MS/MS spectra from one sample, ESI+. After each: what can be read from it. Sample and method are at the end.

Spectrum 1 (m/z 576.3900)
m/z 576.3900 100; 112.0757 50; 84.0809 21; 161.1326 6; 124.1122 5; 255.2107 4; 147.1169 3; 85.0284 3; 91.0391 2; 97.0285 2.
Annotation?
Best ion formula, uncertain: C33H54NO7+. Estimated probability 0.76. It comes off at 496 s.
Peak formulas, by exact mass: 84.0809 = C5H10N+; 85.0284 = C4H5O2+; 91.0391 = C3H7O3+; 97.0285 = C5H5O2+; 112.0757 = C6H10NO+; 124.1122 = C8H14N+; 147.1169 = C11H15+; 161.1326 = C12H17+; 255.2107 = C19H27+; 576.3900 = C33H54NO7+ precursor

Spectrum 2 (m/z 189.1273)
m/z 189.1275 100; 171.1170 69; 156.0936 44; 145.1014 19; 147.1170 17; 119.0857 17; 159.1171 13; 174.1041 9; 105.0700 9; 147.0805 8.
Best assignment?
Ion formula C13H17O+; adduct and structure open. Estimated probability 1.00. It comes off at 499 s.
Peak formulas, by exact mass: 105.0700 = C8H9+ loss of C5H8O; 119.0857 = C9H11+ loss of C4H6O; 145.1014 = C11H13+ loss of C2H4O; 147.0805 = C10H11O+ loss of C3H6; 147.1170 = C11H15+ loss of C2H2O; 156.0936 = C12H12+•; 159.1171 = C12H15+ loss of CH2O; 171.1170 = C13H15+ loss of H2O; 174.1041 = C12H14O+•; 189.1275 = C13H17O+ precursor

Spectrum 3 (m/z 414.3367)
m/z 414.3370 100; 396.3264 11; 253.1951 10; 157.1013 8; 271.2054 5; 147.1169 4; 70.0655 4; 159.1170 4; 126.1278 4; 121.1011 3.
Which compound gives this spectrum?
C27H43NO2, seen as [M+H]+. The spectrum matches Solasodine, CC1CCC2(NC1)OC1CC3C4CC=C5CC(O)CCC5(C)C4CCC3(C)C1C2C (MSI level 2). It comes off at 499 s.
Peak formulas, by exact mass: 70.0655 = C4H8N+; 121.1011 = C9H13+; 126.1278 = C8H16N+; 147.1169 = C11H15+; 157.1013 = C12H13+; 159.1170 = C12H15+; 253.1951 = C19H25+ loss of C8H19NO2; 271.2054 = C19H27O+ loss of C8H17NO; 396.3264 = C27H42NO+ loss of H2O; 414.3370 = C27H44NO2+ precursor

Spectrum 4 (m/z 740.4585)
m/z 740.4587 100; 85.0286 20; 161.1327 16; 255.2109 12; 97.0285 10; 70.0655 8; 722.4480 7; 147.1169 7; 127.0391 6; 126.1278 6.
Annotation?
C39H66NO12+; most likely C39H65NO12 as [M+H]+. No structure assigned. Class: Steroids and steroid derivatives. Estimated probability 0.99. It comes off at 503 s.
Peak formulas, by exact mass: 70.0655 = C4H8N+; 85.0286 = C4H5O2+; 97.0285 = C5H5O2+; 126.1278 = C8H16N+; 127.0391 = C6H7O3+; 147.1169 = C11H15+; 161.1327 = C12H17+; 255.2109 = C19H27+; 722.4480 = C39H64NO11+ loss of H2O; 740.4587 = C39H66NO12+ precursor
Structure candidates for C39H65NO12 [M+H]+, most likely first: gamma-Tomatine, CC1CCC2(NC1)OC1CC3C4CCC5CC(OC6OC(CO)C(OC7OC(CO)C(O)C(O)C7O)C(O)C6O)CCC5(C)C4CCC3(C)C1C2C: 0.30; CC1CCC2(NC1)OC1CC3C4CCC5CC(OC6OC(CO)C(O)C(O)C6OC6OC(CO)C(O)C(O)C6O)CCC5(C)C4CCC3(C)C1C2C (in silico): 0.03; something else: 0.67

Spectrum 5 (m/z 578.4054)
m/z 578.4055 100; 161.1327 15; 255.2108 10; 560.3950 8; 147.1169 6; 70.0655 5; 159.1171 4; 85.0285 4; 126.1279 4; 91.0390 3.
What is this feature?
Ion formula C33H56NO7+; adduct and structure open. Class: Steroids and steroid derivatives. Estimated probability 1.00. It comes off at 505 s.
Peak formulas, by exact mass: 70.0655 = C4H8N+; 85.0285 = C4H5O2+; 91.0390 = C3H7O3+; 126.1279 = C8H16N+; 147.1169 = C11H15+; 159.1171 = C12H15+; 161.1327 = C12H17+; 255.2108 = C19H27+; 560.3950 = C33H54NO6+ loss of H2O; 578.4055 = C33H56NO7+ precursor

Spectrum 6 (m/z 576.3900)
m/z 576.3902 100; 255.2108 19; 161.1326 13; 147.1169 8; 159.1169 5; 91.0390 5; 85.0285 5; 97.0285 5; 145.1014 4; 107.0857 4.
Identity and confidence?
C33H54NO7+; most likely C33H53NO7 as [M+H]+. No structure assigned. Class: Steroids and steroid derivatives. Estimated probability 0.91. It comes off at 505 s.
Peak formulas, by exact mass: 85.0285 = C4H5O2+; 91.0390 = C3H7O3+; 97.0285 = C5H5O2+; 107.0857 = C8H11+; 145.1014 = C11H13+; 147.1169 = C11H15+; 159.1169 = C12H15+; 161.1326 = C12H17+; 255.2108 = C19H27+; 576.3902 = C33H54NO7+ precursor

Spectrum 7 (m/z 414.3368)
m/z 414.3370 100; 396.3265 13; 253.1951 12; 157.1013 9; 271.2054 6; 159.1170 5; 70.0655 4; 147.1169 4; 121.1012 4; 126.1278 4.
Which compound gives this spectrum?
Putatively Solasodine (C27H43NO2, [M+H]+): CC1CCC2(NC1)OC1CC3C4CC=C5CC(O)CCC5(C)C4CCC3(C)C1C2C Isomers are not excluded. (Steroids and steroid derivatives). It comes off at 508 s.
Peak formulas, by exact mass: 70.0655 = C4H8N+; 121.1012 = C9H13+; 126.1278 = C8H16N+; 147.1169 = C11H15+; 157.1013 = C12H13+; 159.1170 = C12H15+; 253.1951 = C19H25+ loss of C8H19NO2; 271.2054 = C19H27O+ loss of C8H17NO; 396.3265 = C27H42NO+ loss of H2O; 414.3370 = C27H44NO2+ precursor

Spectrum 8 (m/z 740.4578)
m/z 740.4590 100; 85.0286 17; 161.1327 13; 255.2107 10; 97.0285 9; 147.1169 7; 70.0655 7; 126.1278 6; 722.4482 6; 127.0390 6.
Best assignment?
C39H66NO12+; most likely C39H65NO12 as [M+H]+. No structure assigned. Estimated probability 0.99. It comes off at 512 s.
Peak formulas, by exact mass: 70.0655 = C4H8N+; 85.0286 = C4H5O2+; 97.0285 = C5H5O2+; 126.1278 = C8H16N+; 127.0390 = C6H7O3+; 147.1169 = C11H15+; 161.1327 = C12H17+; 255.2107 = C19H27+; 722.4482 = C39H64NO11+ loss of H2O; 740.4590 = C39H66NO12+ precursor
Structure candidates for C39H65NO12 [M+H]+, most likely first: gamma-Tomatine, CC1CCC2(NC1)OC1CC3C4CCC5CC(OC6OC(CO)C(OC7OC(CO)C(O)C(O)C7O)C(O)C6O)CCC5(C)C4CCC3(C)C1C2C: 0.30; CC1CCC2(NC1)OC1CC3C4CCC5CC(OC6OC(CO)C(O)C(O)C6OC6OC(CO)C(O)C(O)C6O)CCC5(C)C4CCC3(C)C1C2C (in silico): 0.03; something else: 0.67

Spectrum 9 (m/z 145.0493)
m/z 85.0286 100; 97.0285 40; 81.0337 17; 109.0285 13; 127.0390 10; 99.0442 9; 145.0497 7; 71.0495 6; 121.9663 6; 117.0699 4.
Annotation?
Ion formula C6H9O4+; adduct and structure open. May be an in-source fragment. Estimated probability 1.00. It comes off at 512 s.
Peak formulas, by exact mass: 71.0495 = C4H7O+ loss of C2H2O3; 81.0337 = C5H5O+ loss of CH2O2 + H2O; 85.0286 = C4H5O2+ loss of C2H4O2; 97.0285 = C5H5O2+ loss of CH4O2; 99.0442 = C5H7O2+ loss of CH2O2; 109.0285 = C6H5O2+ loss of 2 H2O; 127.0390 = C6H7O3+ loss of H2O; 145.0497 = C6H9O4+ precursor

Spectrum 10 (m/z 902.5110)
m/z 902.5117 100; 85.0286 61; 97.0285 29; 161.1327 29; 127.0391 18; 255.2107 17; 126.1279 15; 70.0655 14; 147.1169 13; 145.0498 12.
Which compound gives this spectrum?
C45H76NO17+; most likely C45H75NO17 as [M+H]+. No structure assigned. Estimated probability 0.99. It comes off at 513 s.
Peak formulas, by exact mass: 70.0655 = C4H8N+; 85.0286 = C4H5O2+; 97.0285 = C5H5O2+; 126.1279 = C8H16N+; 127.0391 = C6H7O3+; 145.0498 = C6H9O4+; 147.1169 = C11H15+; 161.1327 = C12H17+; 255.2107 = C19H27+; 902.5117 = C45H76NO17+ precursor
Structure candidates for C45H75NO17 [M+H]+, most likely first: CC1CCC2(NC1)OC1CC3C4CCC5CC(OC6OC(CO)C(OC7OC(CO)C(O)C(O)C7OC7OC(CO)C(O)C(O)C7O)C(O)C6O)CCC5(C)C4CCC3(C)C1C2C: 0.27; CC1CCC2(NC1)OC1CC3C4CCC5CC(OC6OC(CO)C(O)C(OC7OC(CO)C(O)C(O)C7O)C6OC6OC(CO)C(O)C(O)C6O)CCC5(C)C4CCC3(C)C1C2C (in silico): 0.05; something else: 0.68

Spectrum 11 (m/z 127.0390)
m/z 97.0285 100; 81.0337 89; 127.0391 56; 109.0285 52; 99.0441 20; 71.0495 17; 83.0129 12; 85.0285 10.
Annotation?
Ion formula C6H7O3+; adduct and structure open. May be an in-source fragment. Estimated probability 1.00. It comes off at 514 s.
Peak formulas, by exact mass: 71.0495 = C4H7O+ loss of C2O2; 81.0337 = C5H5O+ loss of CH2O2; 83.0129 = C4H3O2+ loss of C2H4O; 85.0285 = C4H5O2+ loss of C2H2O; 97.0285 = C5H5O2+ loss of CH2O; 99.0441 = C5H7O2+ loss of CO; 109.0285 = C6H5O2+ loss of H2O; 127.0391 = C6H7O3+ precursor

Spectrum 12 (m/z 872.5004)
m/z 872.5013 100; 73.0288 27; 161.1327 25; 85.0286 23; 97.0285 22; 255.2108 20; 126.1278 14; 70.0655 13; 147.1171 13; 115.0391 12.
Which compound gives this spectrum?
C44H74NO16+; most likely C44H73NO16 as [M+H]+. No structure assigned. Class: Steroids and steroid derivatives. Estimated probability 0.99. It comes off at 516 s.
Peak formulas, by exact mass: 70.0655 = C4H8N+; 73.0288 = C3H5O2+; 85.0286 = C4H5O2+; 97.0285 = C5H5O2+; 115.0391 = C5H7O3+; 126.1278 = C8H16N+; 147.1171 = C11H15+; 161.1327 = C12H17+; 255.2108 = C19H27+; 872.5013 = C44H74NO16+ precursor
Structure candidates for C44H73NO16 [M+H]+, most likely first: CC1CCC2(NC1)OC1CC3C4CCC5CC(OC6OC(CO)C(OC7OC(CO)C(O)C(OC8OCC(O)C(O)C8O)C7O)C(O)C6O)CCC5(C)C4CCC3(C)C1C2C: 0.09; CC1CCC2(NC1)OC1CC3C4CCC5CC(OC6OC(CO)C(OC7OC(CO)C(O)C(O)C7OC7OCC(O)C(O)C7O)C(O)C6O)CCC5(C)C4CCC3(C)C1C2C: 0.05; CC1CCC2(NC1)OC1CC3C4CCC5CC(OC6OC(CO)C(O)C(OC7OCC(O)C(O)C7O)C6OC6OC(CO)C(O)C(O)C6O)CCC5(C)C4CCC3(C)C1C2C (in silico): 0.03; something else: 0.83

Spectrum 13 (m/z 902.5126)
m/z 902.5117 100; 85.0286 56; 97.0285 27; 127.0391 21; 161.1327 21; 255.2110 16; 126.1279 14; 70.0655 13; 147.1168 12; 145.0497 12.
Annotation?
C45H76NO17+; most likely C45H75NO17 as [M+H]+. No structure assigned. Estimated probability 0.99. It comes off at 518 s.
Peak formulas, by exact mass: 70.0655 = C4H8N+; 85.0286 = C4H5O2+; 97.0285 = C5H5O2+; 126.1279 = C8H16N+; 127.0391 = C6H7O3+; 145.0497 = C6H9O4+; 147.1168 = C11H15+; 161.1327 = C12H17+; 255.2110 = C19H27+; 902.5117 = C45H76NO17+ precursor
Structure candidates for C45H75NO17 [M+H]+, most likely first: CC1CCC2(NC1)OC1CC3C4CCC5CC(OC6OC(CO)C(OC7OC(CO)C(O)C(O)C7OC7OC(CO)C(O)C(O)C7O)C(O)C6O)CCC5(C)C4CCC3(C)C1C2C: 0.27; CC1CCC2(NC1)OC1CC3C4CCC5CC(OC6OC(CO)C(O)C(OC7OC(CO)C(O)C(O)C7O)C6OC6OC(CO)C(O)C(O)C6O)CCC5(C)C4CCC3(C)C1C2C (in silico): 0.05; something else: 0.68

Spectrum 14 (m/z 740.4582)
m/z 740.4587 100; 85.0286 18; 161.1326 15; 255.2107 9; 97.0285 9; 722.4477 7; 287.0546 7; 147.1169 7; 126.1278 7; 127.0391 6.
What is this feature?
C39H66NO12+; most likely C39H65NO12 as [M+H]+. No structure assigned. Class: Steroids and steroid derivatives. Estimated probability 0.99. It comes off at 520 s.
Peak formulas, by exact mass: 85.0286 = C4H5O2+; 97.0285 = C5H5O2+; 126.1278 = C8H16N+; 127.0391 = C6H7O3+; 147.1169 = C11H15+; 161.1326 = C12H17+; 255.2107 = C19H27+; 287.0546 = C15H11O6+; 722.4477 = C39H64NO11+ loss of H2O; 740.4587 = C39H66NO12+ precursor
Structure candidates for C39H65NO12 [M+H]+, most likely first: gamma-Tomatine, CC1CCC2(NC1)OC1CC3C4CCC5CC(OC6OC(CO)C(OC7OC(CO)C(O)C(O)C7O)C(O)C6O)CCC5(C)C4CCC3(C)C1C2C: 0.30; CC1CCC2(NC1)OC1CC3C4CCC5CC(OC6OC(CO)C(O)C(O)C6OC6OC(CO)C(O)C(O)C6O)CCC5(C)C4CCC3(C)C1C2C (in silico): 0.03; something else: 0.67

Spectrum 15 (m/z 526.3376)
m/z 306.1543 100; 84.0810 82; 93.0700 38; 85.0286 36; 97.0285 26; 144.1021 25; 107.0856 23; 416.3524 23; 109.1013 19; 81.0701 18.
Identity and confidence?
Ion C28H48NO8+; neutral C28H47NO8, RDBE 6; structure open. It comes off at 521 s.
Peak formulas, by exact mass: 81.0701 = C6H9+; 84.0810 = C5H10N+; 85.0286 = C4H5O2+; 93.0700 = C7H9+; 97.0285 = C5H5O2+; 107.0856 = C8H11+; 109.1013 = C8H13+; 144.1021 = C7H14NO2+; 306.1543 = C13H24NO7+

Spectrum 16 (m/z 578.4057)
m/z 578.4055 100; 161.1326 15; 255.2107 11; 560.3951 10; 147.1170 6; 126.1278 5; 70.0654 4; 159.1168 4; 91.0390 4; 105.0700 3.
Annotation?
Ion formula C33H56NO7+; adduct and structure open. Class: Steroids and steroid derivatives. Estimated probability 1.00. It comes off at 522 s.
Peak formulas, by exact mass: 70.0654 = C4H8N+; 91.0390 = C3H7O3+; 105.0700 = C8H9+; 126.1278 = C8H16N+; 147.1170 = C11H15+; 159.1168 = C12H15+; 161.1326 = C12H17+; 255.2107 = C19H27+; 560.3951 = C33H54NO6+ loss of H2O; 578.4055 = C33H56NO7+ precursor

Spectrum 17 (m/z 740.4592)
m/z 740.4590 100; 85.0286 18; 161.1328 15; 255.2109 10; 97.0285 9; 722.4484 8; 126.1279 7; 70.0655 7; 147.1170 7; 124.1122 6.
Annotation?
C39H66NO12+; most likely C39H65NO12 as [M+H]+. No structure assigned. Class: Steroids and steroid derivatives. Estimated probability 0.99. It comes off at 523 s.
Peak formulas, by exact mass: 70.0655 = C4H8N+; 85.0286 = C4H5O2+; 97.0285 = C5H5O2+; 124.1122 = C8H14N+; 126.1279 = C8H16N+; 147.1170 = C11H15+; 161.1328 = C12H17+; 255.2109 = C19H27+; 722.4484 = C39H64NO11+ loss of H2O; 740.4590 = C39H66NO12+ precursor
Structure candidates for C39H65NO12 [M+H]+, most likely first: gamma-Tomatine, CC1CCC2(NC1)OC1CC3C4CCC5CC(OC6OC(CO)C(OC7OC(CO)C(O)C(O)C7O)C(O)C6O)CCC5(C)C4CCC3(C)C1C2C: 0.30; CC1CCC2(NC1)OC1CC3C4CCC5CC(OC6OC(CO)C(O)C(O)C6OC6OC(CO)C(O)C(O)C6O)CCC5(C)C4CCC3(C)C1C2C (in silico): 0.03; something else: 0.67

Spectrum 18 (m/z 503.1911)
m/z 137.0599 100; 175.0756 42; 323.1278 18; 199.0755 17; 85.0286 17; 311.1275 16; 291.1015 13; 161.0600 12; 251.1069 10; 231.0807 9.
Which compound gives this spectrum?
Ion formula C26H31O10+; adduct and structure open. Estimated probability 1.00. It comes off at 523 s.
Peak formulas, by exact mass: 85.0286 = C4H5O2+; 137.0599 = C8H9O2+; 161.0600 = C10H9O2+; 175.0756 = C11H11O2+; 199.0755 = C13H11O2+; 231.0807 = C17H11O+; 251.1069 = C17H15O2+; 291.1015 = C19H15O3+; 311.1275 = C19H19O4+ loss of C7H12O6; 323.1278 = C20H19O4+ loss of C6H12O6

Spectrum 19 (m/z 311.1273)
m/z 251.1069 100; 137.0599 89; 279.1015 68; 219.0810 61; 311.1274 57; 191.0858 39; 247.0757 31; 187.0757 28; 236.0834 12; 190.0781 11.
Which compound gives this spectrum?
Ion formula C19H19O4+; adduct and structure open. Estimated probability 1.00. It comes off at 524 s.
Peak formulas, by exact mass: 137.0599 = C8H9O2+ loss of C11H10O2; 187.0757 = C12H11O2+ loss of C7H8O2; 190.0781 = C15H10+•; 191.0858 = C15H11+ loss of C4H8O4; 219.0810 = C16H11O+ loss of C3H8O3; 236.0834 = C16H12O2+•; 247.0757 = C17H11O2+ loss of C2H8O2; 251.1069 = C17H15O2+ loss of C2H4O2; 279.1015 = C18H15O3+ loss of CH4O; 311.1274 = C19H19O4+ precursor

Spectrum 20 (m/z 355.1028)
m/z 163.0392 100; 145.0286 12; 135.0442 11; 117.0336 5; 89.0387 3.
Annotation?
Level 2: Chlorogenic Acid | C16H18O9 | [M+H]+ | Oc1cc(C=CC(=O)OC2CC(O)(C(=O)O)CC(O)C2O)ccc1O The isomer Cryptochlorogenic acid (O=C(C=Cc1ccc(O)c(O)c1)OC1C(O)CC(O)(C(=O)O)CC1O) fits about as well. (Organic oxygen compounds / Organooxygen compounds). It comes off at 525 s.
Peak formulas, by exact mass: 89.0387 = C7H5+; 117.0336 = C8H5O+; 135.0442 = C8H7O2+; 145.0286 = C9H5O2+; 163.0392 = C9H7O3+ loss of C7H12O6

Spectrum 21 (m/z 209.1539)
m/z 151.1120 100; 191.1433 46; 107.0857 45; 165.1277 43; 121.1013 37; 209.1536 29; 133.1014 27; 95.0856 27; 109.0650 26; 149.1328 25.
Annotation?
Ion formula C13H21O2+; adduct and structure open. May be an in-source fragment. Estimated probability 1.00. It comes off at 530 s.
Peak formulas, by exact mass: 95.0856 = C7H11+ loss of C6H10O2; 107.0857 = C8H11+ loss of C5H10O2; 109.0650 = C7H9O+ loss of C6H12O; 121.1013 = C9H13+ loss of C4H8O2; 133.1014 = C10H13+ loss of C3H8O2; 149.1328 = C11H17+ loss of C2H4O2; 151.1120 = C10H15O+ loss of C3H6O; 165.1277 = C11H17O+ loss of C2H4O; 191.1433 = C13H19O+ loss of H2O; 209.1536 = C13H21O2+ precursor

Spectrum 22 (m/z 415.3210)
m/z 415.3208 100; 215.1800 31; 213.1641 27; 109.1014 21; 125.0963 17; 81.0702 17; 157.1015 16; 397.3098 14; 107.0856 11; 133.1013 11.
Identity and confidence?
Ion formula C27H43O3+; adduct and structure open. Estimated probability 1.00. It comes off at 530 s.
Peak formulas, by exact mass: 81.0702 = C6H9+; 107.0856 = C8H11+; 109.1014 = C8H13+; 125.0963 = C8H13O+; 133.1013 = C10H13+; 157.1015 = C12H13+; 213.1641 = C16H21+; 215.1800 = C16H23+; 397.3098 = C27H41O2+ loss of H2O; 415.3208 = C27H43O3+ precursor
Structure candidates for C27H42O3 [M+H]+, most likely first: CC1COC23OC4CC5C6CCC7CC(O)CCC7(C)C6CCC5(C)C4C2(C)C3C1: 0.11; C=C1C2C(CC3C4CCC5CC(O)CCC5(C)C4CCC32C)OC12CCC(C)CO2: 0.08; Pseudodiosgenin, CC1=C(CCC(C)CO)OC2CC3C4CC=C5CC(O)CCC5(C)C4CCC3(C)C12: 0.04; something else: 0.77

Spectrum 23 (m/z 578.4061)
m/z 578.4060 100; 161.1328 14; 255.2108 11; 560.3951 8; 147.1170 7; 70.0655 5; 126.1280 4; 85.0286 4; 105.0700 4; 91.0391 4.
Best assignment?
Ion formula C33H56NO7+; adduct and structure open. Class: Steroids and steroid derivatives. Estimated probability 1.00. It comes off at 531 s.
Peak formulas, by exact mass: 70.0655 = C4H8N+; 85.0286 = C4H5O2+; 91.0391 = C3H7O3+; 105.0700 = C8H9+; 126.1280 = C8H16N+; 147.1170 = C11H15+; 161.1328 = C12H17+; 255.2108 = C19H27+; 560.3951 = C33H54NO6+ loss of H2O; 578.4060 = C33H56NO7+ precursor

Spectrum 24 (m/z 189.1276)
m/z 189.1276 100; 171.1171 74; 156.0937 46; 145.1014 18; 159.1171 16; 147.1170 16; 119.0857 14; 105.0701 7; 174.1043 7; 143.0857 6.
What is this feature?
Ion formula C13H17O+; adduct and structure open. Estimated probability 1.00. It comes off at 533 s.
Peak formulas, by exact mass: 105.0701 = C8H9+ loss of C5H8O; 119.0857 = C9H11+ loss of C4H6O; 143.0857 = C11H11+ loss of C2H6O; 145.1014 = C11H13+ loss of C2H4O; 147.1170 = C11H15+ loss of C2H2O; 156.0937 = C12H12+•; 159.1171 = C12H15+ loss of CH2O; 171.1171 = C13H15+ loss of H2O; 189.1276 = C13H17O+ precursor

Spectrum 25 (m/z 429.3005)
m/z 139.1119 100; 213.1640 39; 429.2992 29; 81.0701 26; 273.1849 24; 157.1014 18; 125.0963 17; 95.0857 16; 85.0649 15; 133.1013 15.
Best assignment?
Ion formula C27H41O4+; adduct and structure open. Estimated probability 1.00. It comes off at 534 s.
Peak formulas, by exact mass: 81.0701 = C6H9+; 85.0649 = C5H9O+; 95.0857 = C7H11+; 125.0963 = C8H13O+; 133.1013 = C10H13+; 139.1119 = C9H15O+; 157.1014 = C12H13+; 213.1640 = C16H21+; 273.1849 = C18H25O2+ loss of C9H16O2; 429.2992 = C27H41O4+ precursor

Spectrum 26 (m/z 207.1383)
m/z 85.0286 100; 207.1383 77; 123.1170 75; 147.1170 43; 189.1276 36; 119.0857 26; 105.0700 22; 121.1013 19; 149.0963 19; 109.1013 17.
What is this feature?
Ion formula C13H19O2+; adduct and structure open. Estimated probability 1.00. It comes off at 534 s.
Peak formulas, by exact mass: 85.0286 = C4H5O2+ loss of C9H14; 105.0700 = C8H9+ loss of C5H10O2; 109.1013 = C8H13+ loss of C5H6O2; 119.0857 = C9H11+ loss of C4H8O2; 121.1013 = C9H13+ loss of C4H6O2; 123.1170 = C9H15+ loss of C4H4O2; 147.1170 = C11H15+ loss of C2H4O2; 149.0963 = C10H13O+ loss of C3H6O; 189.1276 = C13H17O+ loss of H2O; 207.1383 = C13H19O2+ precursor

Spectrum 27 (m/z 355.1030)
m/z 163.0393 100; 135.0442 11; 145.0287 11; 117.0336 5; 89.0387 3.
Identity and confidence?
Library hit: Chlorogenic Acid; C16H18O9; [M+H]+; O=C(C=Cc1ccc(O)c(O)c1)OC1CC(O)(C(=O)O)CC(O)C1O. Ambiguous: Cryptochlorogenic acid (O=C(C=Cc1ccc(O)c(O)c1)OC1C(O)CC(O)(C(=O)O)CC1O) fits too. It comes off at 534 s.
Peak formulas, by exact mass: 89.0387 = C7H5+; 117.0336 = C8H5O+; 135.0442 = C8H7O2+; 145.0287 = C9H5O2+; 163.0393 = C9H7O3+ loss of C7H12O6

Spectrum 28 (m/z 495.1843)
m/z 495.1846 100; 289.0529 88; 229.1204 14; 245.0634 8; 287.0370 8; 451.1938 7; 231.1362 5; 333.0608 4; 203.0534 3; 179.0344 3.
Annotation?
C22H32NaO11+; most likely C22H32O11 as [M+Na]+. No structure assigned. Class: Prenol lipids. Estimated probability 0.99. It comes off at 534 s.
Peak formulas, by exact mass: 229.1204 = C13H18NaO2+; 231.1362 = C13H20NaO2+; 245.0634 = C8H14NaO7+; 287.0370 = C9H12NaO9+; 289.0529 = C9H14NaO9+; 451.1938 = C21H32NaO9+ loss of CO2; 495.1846 = C22H32NaO11+ precursor

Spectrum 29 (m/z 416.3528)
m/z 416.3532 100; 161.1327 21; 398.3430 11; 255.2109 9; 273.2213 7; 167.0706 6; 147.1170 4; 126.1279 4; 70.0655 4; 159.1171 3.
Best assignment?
Tomatidine, C27H45NO2, [M+H]+, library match (level 2). SMILES CC1CCC2(NC1)OC1CC3C4CCC5CC(O)CCC5(C)C4CCC3(C)C1C2C. Class: Lipids and lipid-like molecules > Steroids and steroid derivatives. It comes off at 536 s.
Peak formulas, by exact mass: 70.0655 = C4H8N+; 126.1279 = C8H16N+; 147.1170 = C11H15+; 159.1171 = C12H15+; 161.1327 = C12H17+; 255.2109 = C19H27+ loss of C8H19NO2; 273.2213 = C19H29O+ loss of C8H17NO; 398.3430 = C27H44NO+ loss of H2O; 416.3532 = C27H46NO2+ precursor

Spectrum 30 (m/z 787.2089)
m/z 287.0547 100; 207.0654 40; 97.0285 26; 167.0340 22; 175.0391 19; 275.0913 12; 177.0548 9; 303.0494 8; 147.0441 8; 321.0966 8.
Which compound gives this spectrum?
C37H39O19+; most likely C37H38O19 as [M+H]+. No structure assigned. Class: Flavonoids. Estimated probability 0.95. It comes off at 538 s.
Peak formulas, by exact mass: 97.0285 = C5H5O2+; 147.0441 = C9H7O2+; 167.0340 = C8H7O4+; 175.0391 = C10H7O3+; 177.0548 = C10H9O3+; 207.0654 = C11H11O4+; 275.0913 = C15H15O5+; 287.0547 = C15H11O6+; 303.0494 = C15H11O7+; 321.0966 = C16H17O7+
Structure candidates for C37H38O19 [M+H]+, most likely first: COc1cc(C=CC(=O)OCC2(O)COC(OC3C(Oc4cc(O)c5c(=O)cc(-c6ccc(O)c(O)c6)oc5c4)OC(CO)C(O)C3O)C2O)cc(OC)c1O: 0.44; something else: 0.56

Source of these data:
Source: Solanum lycopersicum
MS platform: Q Exactive
Material: Seedling
Time: 2 days post planting
Method: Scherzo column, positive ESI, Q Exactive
Extract: methanol-water (1:1)
Study: Tomato Endophyte Positive Mode
Repository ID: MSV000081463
